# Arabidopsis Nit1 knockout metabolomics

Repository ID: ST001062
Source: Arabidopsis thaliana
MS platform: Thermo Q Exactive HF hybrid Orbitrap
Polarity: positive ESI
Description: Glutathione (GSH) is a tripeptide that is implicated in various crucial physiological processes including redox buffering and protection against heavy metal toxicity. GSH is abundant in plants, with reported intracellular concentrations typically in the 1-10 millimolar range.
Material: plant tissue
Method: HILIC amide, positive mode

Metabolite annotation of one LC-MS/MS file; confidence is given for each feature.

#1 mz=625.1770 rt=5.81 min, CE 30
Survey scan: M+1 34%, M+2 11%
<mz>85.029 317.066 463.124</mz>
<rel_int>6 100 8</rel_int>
Composition C28H33O16+; not identified further.
Assigned peaks: 85.029 = C4H5O2+ | 317.066 = C16H13O7+ | 463.124 = C22H23O11+

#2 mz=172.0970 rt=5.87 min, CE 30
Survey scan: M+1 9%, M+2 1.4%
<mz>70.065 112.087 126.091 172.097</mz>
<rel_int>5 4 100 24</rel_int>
Composition C8H14NO3+; not identified further.
Assigned peaks: 70.065 = C4H8N+ | 126.091 = C7H12NO+ loss of CH2O2 | 172.097 = C8H14NO3+ (precursor)
Chance of each structure for C8H13NO3 [M+H]+: Levetiracetam acid, CCC(C(=O)O)N1CCCC1=O 0.11 | 2-hexenoylglycine, CCCC=CC(=O)C(N)C(=O)O 0.04 | something else 0.85

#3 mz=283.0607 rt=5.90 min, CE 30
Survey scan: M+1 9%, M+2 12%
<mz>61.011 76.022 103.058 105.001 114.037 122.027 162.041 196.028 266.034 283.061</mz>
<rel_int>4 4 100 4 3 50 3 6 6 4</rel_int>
Likely formula C9H18N2O2S3 ([M+H]+, ion C9H19N2O2S3+).
Assigned peaks: 61.011 = C2H5S+ | 76.022 = C2H6NS+ | 103.058 = C5H11S+ | 105.001 = C3H5O2S+ | 122.027 = C3H8NO2S+ | 196.028 = C6H14NS3+ loss of C3H5NO2 | 266.034 = C9H16NO2S3+ loss of NH3 | 283.061 = C9H19N2O2S3+ (precursor)
Chance of each structure for C9H18N2O2S3 [M+H]+: CSCCCCNC(=S)SCC(N)C(=O)O 0.44 | something else 0.56

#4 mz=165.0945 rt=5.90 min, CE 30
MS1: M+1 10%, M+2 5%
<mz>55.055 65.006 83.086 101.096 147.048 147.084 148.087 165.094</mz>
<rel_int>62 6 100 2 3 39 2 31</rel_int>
Likely formula C7H16O2S ([M+H]+, ion C7H17O2S+).
Assigned peaks: 55.055 = C4H7+ | 65.006 = CH5OS+ | 83.086 = C6H11+ loss of CH6O2S | 147.084 = C7H15OS+ loss of H2O | 165.094 = C7H17O2S+ (precursor)
Chance of each structure for C7H16O2S [M+H]+: C[S+]([O-])CCCCCCO (in silico) 0.21 | something else 0.79

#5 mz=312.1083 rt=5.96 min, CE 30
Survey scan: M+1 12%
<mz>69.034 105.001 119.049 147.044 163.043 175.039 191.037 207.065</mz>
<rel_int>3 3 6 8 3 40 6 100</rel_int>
Composition C14H18NO7+; not identified further.
Assigned peaks: 119.049 = C8H7O+ | 147.044 = C9H7O2+ | 175.039 = C10H7O3+ | 207.065 = C11H11O4+

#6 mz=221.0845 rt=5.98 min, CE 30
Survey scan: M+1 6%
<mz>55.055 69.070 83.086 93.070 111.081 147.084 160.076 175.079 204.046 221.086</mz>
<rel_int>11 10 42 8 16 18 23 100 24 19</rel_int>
Likely formula C9H16O4S ([M+H]+, ion C9H17O4S+).
Assigned peaks: 55.055 = C4H7+ | 69.070 = C5H9+ | 83.086 = C6H11+ | 93.070 = C7H9+ | 111.081 = C7H11O+ | 147.084 = C7H15OS+ loss of C2H2O3 | 175.079 = C8H15O2S+ loss of CH2O2 | 221.086 = C9H17O4S+ (precursor)
Chance of each structure for C9H16O4S [M+H]+: CS(=O)CCCCCCC(=O)C(=O)O (in silico) 0.16 | something else 0.84

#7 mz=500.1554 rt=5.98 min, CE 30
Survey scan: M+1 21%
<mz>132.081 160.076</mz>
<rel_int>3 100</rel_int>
Precursor ion composition C25H26NO10+; no structure assigned.
Assigned peaks: 160.076 = C10H10NO+

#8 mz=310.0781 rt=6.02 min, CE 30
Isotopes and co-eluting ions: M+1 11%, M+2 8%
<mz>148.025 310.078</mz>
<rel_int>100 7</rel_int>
Best ion formula, uncertain: C11H20NO5S2+.
Assigned peaks: 148.025 = C5H10NS2+ | 310.078 = C11H20NO5S2+ (precursor)
Chance of each structure for C11H19NO5S2 [M+H]+: CSC=CCC(=N)SC1OC(CO)C(O)C(O)C1O (in silico) 0.12 | something else 0.88

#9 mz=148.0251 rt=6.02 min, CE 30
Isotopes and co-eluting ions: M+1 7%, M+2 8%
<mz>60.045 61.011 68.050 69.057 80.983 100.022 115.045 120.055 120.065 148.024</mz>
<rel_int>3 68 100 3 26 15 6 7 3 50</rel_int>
Composition C5H10NS2+; not identified further.
Assigned peaks: 61.011 = C2H5S+ loss of C3H5NS | 68.050 = C4H6N+ loss of CH4S2 | 80.983 = CH5S2+ loss of C4H5N | 100.022 = C4H6NS+ loss of CH4S | 148.024 = C5H10NS2+ (precursor)

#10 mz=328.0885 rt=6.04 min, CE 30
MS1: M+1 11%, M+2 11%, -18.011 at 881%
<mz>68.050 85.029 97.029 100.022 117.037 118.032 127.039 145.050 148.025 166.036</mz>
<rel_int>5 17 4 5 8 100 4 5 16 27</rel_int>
Likely formula C11H21NO6S2 ([M+H]+, ion C11H22NO6S2+). Class: Organooxygen compounds.
Assigned peaks: 68.050 = C4H6N+ | 85.029 = C4H5O2+ | 97.029 = C5H5O2+ | 100.022 = C4H6NS+ | 117.037 = C5H9OS+ | 118.032 = C4H8NOS+ | 127.039 = C6H7O3+ | 145.050 = C6H9O4+ | 148.025 = C5H10NS2+ | 166.036 = C5H12NOS2+
Chance of each structure for C11H21NO6S2 [M+H]+: CSCCCC(=NO)SC1OC(CO)C(O)C(O)C1O 0.49 | something else 0.51

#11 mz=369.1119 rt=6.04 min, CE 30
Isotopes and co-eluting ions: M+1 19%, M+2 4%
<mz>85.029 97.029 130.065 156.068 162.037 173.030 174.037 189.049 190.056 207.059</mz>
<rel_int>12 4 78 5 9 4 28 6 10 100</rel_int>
Composition C16H21N2O6S+; not identified further.
Assigned peaks: 85.029 = C4H5O2+ | 130.065 = C9H8N+ | 162.037 = C9H8NS+ | 174.037 = C10H8NS+ | 189.049 = C10H9N2S+ | 190.056 = C10H10N2S+• | 207.059 = C10H11N2OS+

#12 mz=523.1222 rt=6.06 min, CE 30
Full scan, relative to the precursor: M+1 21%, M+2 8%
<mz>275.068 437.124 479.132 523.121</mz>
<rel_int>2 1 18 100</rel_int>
Likely formula C25H24O11 ([M+Na]+, ion C25H24NaO11+).
Assigned peaks: 275.068 = C16H12NaO3+ | 437.124 = C24H21O8+ loss of CH3NaO3 | 479.132 = C24H24NaO9+ loss of CO2 | 523.121 = C25H24NaO11+ (precursor)
Chance of each structure for C25H24O11 [M+Na]+: Cc1ccc(-c2coc3cc(OC4OC(COC(=O)CC(=O)O)C(O)C(O)C4O)ccc3c2=O)cc1 0.07 | Cc1c(OC2OC(COC(=O)CC(=O)O)C(O)C(O)C2O)ccc2c(-c3ccccc3)cc(=O)oc12 (in silico) 0.06 | something else 0.87

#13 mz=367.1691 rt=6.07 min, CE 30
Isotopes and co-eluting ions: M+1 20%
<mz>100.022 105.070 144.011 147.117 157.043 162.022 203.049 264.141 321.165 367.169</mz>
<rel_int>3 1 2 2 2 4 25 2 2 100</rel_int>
Composition C18H27N2O4S+; not identified further.
Assigned peaks: 100.022 = C4H6NS+ | 105.070 = C8H9+ | 144.011 = C5H6NO2S+ | 147.117 = C11H15+ | 157.043 = C6H9N2OS+ | 162.022 = C5H8NO3S+ | 203.049 = C7H11N2O3S+ | 264.141 = C15H22NOS+ | 367.169 = C18H27N2O4S+ (precursor)

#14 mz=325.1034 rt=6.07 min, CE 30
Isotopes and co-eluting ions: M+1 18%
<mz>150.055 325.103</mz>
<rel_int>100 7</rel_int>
Composition C14H17N2O7+; not identified further.
Assigned peaks: 150.055 = C8H8NO2+ | 325.103 = C14H17N2O7+ (precursor)

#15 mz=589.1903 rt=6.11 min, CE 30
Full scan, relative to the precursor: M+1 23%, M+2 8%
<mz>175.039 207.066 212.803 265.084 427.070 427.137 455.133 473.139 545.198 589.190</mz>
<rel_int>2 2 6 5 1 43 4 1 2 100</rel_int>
Likely formula C27H34O13 ([M+Na]+, ion C27H34NaO13+).
Assigned peaks: 175.039 = C10H7O3+ | 207.066 = C11H11O4+ | 265.084 = C15H14NaO3+ | 427.137 = C21H24NaO8+ | 589.190 = C27H34NaO13+ (precursor)

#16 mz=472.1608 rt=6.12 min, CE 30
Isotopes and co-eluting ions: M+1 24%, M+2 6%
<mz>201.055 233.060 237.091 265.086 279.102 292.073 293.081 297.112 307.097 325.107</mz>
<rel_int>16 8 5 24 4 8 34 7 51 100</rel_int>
Composition C24H26NO9+; not identified further.
Assigned peaks: 201.055 = C12H9O3+ | 233.060 = C16H9O2+ | 237.091 = C16H13O2+ | 265.086 = C17H13O3+ | 293.081 = C18H13O4+ | 297.112 = C18H17O4+ | 307.097 = C19H15O4+ | 325.107 = C19H17O5+

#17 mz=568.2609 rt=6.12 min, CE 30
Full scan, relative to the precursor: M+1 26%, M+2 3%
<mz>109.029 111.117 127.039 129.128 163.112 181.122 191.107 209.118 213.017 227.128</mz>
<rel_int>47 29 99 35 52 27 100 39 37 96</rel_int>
Likely formula C24H38O14 ([M+NH4]+, ion C24H42NO14+).
Assigned peaks: 109.029 = C6H5O2+ | 111.117 = C8H15+ | 127.039 = C6H7O3+ | 129.128 = C8H17O+ | 163.112 = C11H15O+ | 181.122 = C11H17O2+ | 191.107 = C12H15O2+ | 209.118 = C12H17O3+ | 227.128 = C12H19O4+

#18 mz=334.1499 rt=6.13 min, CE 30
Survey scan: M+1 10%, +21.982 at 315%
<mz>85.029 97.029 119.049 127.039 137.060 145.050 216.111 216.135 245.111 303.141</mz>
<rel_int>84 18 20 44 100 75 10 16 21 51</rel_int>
Composition C14H24NO8+; not identified further. This ion alone may not settle the call.
Assigned peaks: 85.029 = C4H5O2+ | 97.029 = C5H5O2+ | 119.049 = C8H7O+ | 127.039 = C6H7O3+ | 137.060 = C8H9O2+ | 145.050 = C6H9O4+

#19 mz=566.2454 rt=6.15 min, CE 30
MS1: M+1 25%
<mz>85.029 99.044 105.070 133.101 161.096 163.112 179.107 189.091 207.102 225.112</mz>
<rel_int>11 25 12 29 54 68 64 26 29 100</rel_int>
Likely formula C24H36O14 ([M+NH4]+, ion C24H40NO14+).
Assigned peaks: 85.029 = C4H5O2+ | 99.044 = C5H7O2+ | 105.070 = C8H9+ | 133.101 = C10H13+ | 161.096 = C11H13O+ | 163.112 = C11H15O+ | 179.107 = C11H15O2+ | 189.091 = C12H13O2+ | 207.102 = C12H15O3+ | 225.112 = C12H17O4+

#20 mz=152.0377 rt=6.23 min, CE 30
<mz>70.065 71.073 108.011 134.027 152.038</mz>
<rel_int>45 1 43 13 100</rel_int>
Composition C4H10NO3S+; not identified further.
Assigned peaks: 70.065 = C4H8N+ loss of H2O3S | 108.011 = C2H6NO2S+ loss of C2H4O | 134.027 = C4H8NO2S+ loss of H2O | 152.038 = C4H10NO3S+ (precursor)
